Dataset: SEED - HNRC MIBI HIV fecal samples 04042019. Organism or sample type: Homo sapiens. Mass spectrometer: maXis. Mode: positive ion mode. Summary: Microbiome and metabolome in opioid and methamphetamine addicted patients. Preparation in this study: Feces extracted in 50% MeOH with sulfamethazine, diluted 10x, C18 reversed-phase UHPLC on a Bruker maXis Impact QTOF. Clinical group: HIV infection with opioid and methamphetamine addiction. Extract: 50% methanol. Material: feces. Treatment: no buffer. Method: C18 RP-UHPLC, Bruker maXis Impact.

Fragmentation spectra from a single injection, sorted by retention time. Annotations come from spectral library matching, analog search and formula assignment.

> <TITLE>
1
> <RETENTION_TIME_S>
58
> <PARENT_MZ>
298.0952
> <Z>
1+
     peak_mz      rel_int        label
     86.0930            8
    119.0338            7    C5H3N4+
    120.0808            6    C8H10N+
    121.0787            6
    136.0592          100    C5H6N5+
    137.0611            5
    164.0895           29
    165.0906            7
    205.0451            8
    239.0211            6 C8H7N4O3S+
    257.0280            8
//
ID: Ion C11H16N5O3S+, likely [M+H]+ of C11H15N5O3S; structure open.
Structure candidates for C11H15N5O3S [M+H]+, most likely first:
- 5'-methylthioadenosine, CSCC1OC(n2cnc3c(N)ncnc32)C(O)C1O 0.26
- CC1(n2cnc3c(N)ncnc32)OC(CO)C(O)C1S 0.03
- not listed 0.71

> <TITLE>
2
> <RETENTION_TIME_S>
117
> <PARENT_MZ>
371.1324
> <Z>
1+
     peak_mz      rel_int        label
    111.0430            8    C6H7O2+
    117.0328            3
    122.0337            4
    124.9917            4
    137.0575          100    C8H9O2+
    138.0608           12
    139.0349            4
    145.0252           14
    147.0463            4
    163.0370            6    C9H7O3+
    177.0531           18   C10H9O3+
    179.0678           94  C10H11O3+
    180.0708            9
//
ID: Ion C17H23O9+, likely [M+H]+ of C17H22O9; structure open. Likely class: Organooxygen compounds.

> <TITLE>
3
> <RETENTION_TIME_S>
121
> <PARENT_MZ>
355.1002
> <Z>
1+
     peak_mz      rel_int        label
     86.0950            4
    117.0306            6
    123.0406            4
    135.0421           16    C8H7O2+
    137.0581            6
    145.0264           26    C9H5O2+
    146.0261            3
    163.0368          100    C9H7O3+
    164.0392            8
    165.0480            3
    196.1395            3
//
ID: C16H18O9, seen as [M+H]+. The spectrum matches Chlorogenic Acid, O=C(C=Cc1ccc(O)c(O)c1)OC1CC(O)(C(=O)O)CC(O)C1O (MSI level 2). Could also be Cryptochlorogenic acid (O=C(C=Cc1ccc(O)c(O)c1)OC1C(O)CC(O)(C(=O)O)CC1O). Belongs to Organic oxygen compounds / Organooxygen compounds.

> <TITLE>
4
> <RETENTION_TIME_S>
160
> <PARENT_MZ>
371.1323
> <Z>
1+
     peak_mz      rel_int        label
     83.0480            2
     86.0953            2
    111.0429            2
    122.0328            2
    129.0599            2
    137.0573          100    C8H9O2+
    138.0609           11
    151.0723            2
    164.0426            1
    179.0681           76  C10H11O3+
    180.0724            6
    196.1413            3
    197.1251            3
    214.1052            2
//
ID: Ion C17H23O9+, likely [M+H]+ of C17H22O9; structure open. Likely class: Organooxygen compounds.

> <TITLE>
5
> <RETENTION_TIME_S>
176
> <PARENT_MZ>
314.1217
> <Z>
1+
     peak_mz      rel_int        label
     85.0266           13    C4H5O2+
    120.0421          100    C7H6NO+
    121.0443            8
    132.0421           30    C8H6NO+
    133.0460            7
    134.0581           38    C8H8NO+
    144.0428            5    C9H6NO+
    152.0680            9  C8H10NO2+
    162.0527           19   C9H8NO2+
    174.0513            6
    186.0528            6  C11H8NO2+
    198.0526           39  C12H8NO2+
    199.0571            5
    228.0634            7 C13H10NO3+
//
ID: Ion C14H20NO7+, likely [M+H]+ of C14H19NO7; structure open. Likely class: Benzene and substituted derivatives.
Structure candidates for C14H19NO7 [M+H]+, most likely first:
- COC(=O)c1ccccc1NC1OC(CO)C(O)C(O)C1O (in silico) 0.13
- Anthranoside B, COC1(CNc2ccccc2C(=O)O)OC(CO)C(O)C1O 0.07
- not listed 0.80

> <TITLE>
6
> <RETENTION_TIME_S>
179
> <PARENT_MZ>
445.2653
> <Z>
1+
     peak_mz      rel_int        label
     86.0948           21    C5H12N+
    127.0848           10  C6H11N2O+
    136.0740           12   C8H10NO+
    142.0829           13
    169.0944            4 C8H13N2O2+
    185.1633            5 C10H21N2O+
    187.1050          100 C8H15N2O3+
    188.1093           11
    201.1213            4 C9H17N2O3+
    215.1010           21 C9H15N2O4+
    215.1329           10
    231.1680           22 C11H23N2O3+
    251.1010            4
    255.0606            5
//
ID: Ion C20H37N4O7+, likely [M+H]+ of C20H36N4O7; structure open. Likely class: Polypeptides.
Structure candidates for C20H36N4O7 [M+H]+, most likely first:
- CC(C)CC(NC(=O)C(NC(=O)C(N)CC(=O)O)C(C)C)C(=O)NC(C(=O)O)C(C)C (in silico) 0.16
- CCC(C)C(NC(=O)C(NC(=O)C(N)CC(=O)O)C(C)C)C(=O)NC(C(=O)O)C(C)C (in silico) 0.05
- not listed 0.79

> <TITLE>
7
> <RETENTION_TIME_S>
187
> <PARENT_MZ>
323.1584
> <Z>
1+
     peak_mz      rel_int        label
     96.0778            3
    106.0606            3
    110.0655            2
    120.0771            2
    122.0576            2
    124.0736           26   C7H10NO+
    136.0727           41
    138.0876            2
    139.0873            2
    157.0764            2
    164.0679          100  C9H10NO2+
    165.0712           10
    182.0797            9  C9H12NO3+
    183.0830            2
//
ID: Ion formula C16H23N2O5+; adduct and structure open.

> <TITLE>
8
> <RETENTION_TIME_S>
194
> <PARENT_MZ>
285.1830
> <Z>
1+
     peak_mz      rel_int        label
    105.0666           34
    119.0829           40
    131.0835           54    C10H11+
    143.0822           28
    145.0991           62    C11H13+
    155.0835           41    C12H11+
    157.0995           32    C12H13+
    159.1147           26    C12H15+
    169.0987           36    C13H13+
    183.1143          100    C14H15+
    197.1295           43    C15H17+
    211.1457           48    C16H19+
    239.1774           62    C18H23+
    285.1836           44  precursor
//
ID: Ion formula C19H25O2+; adduct and structure open.
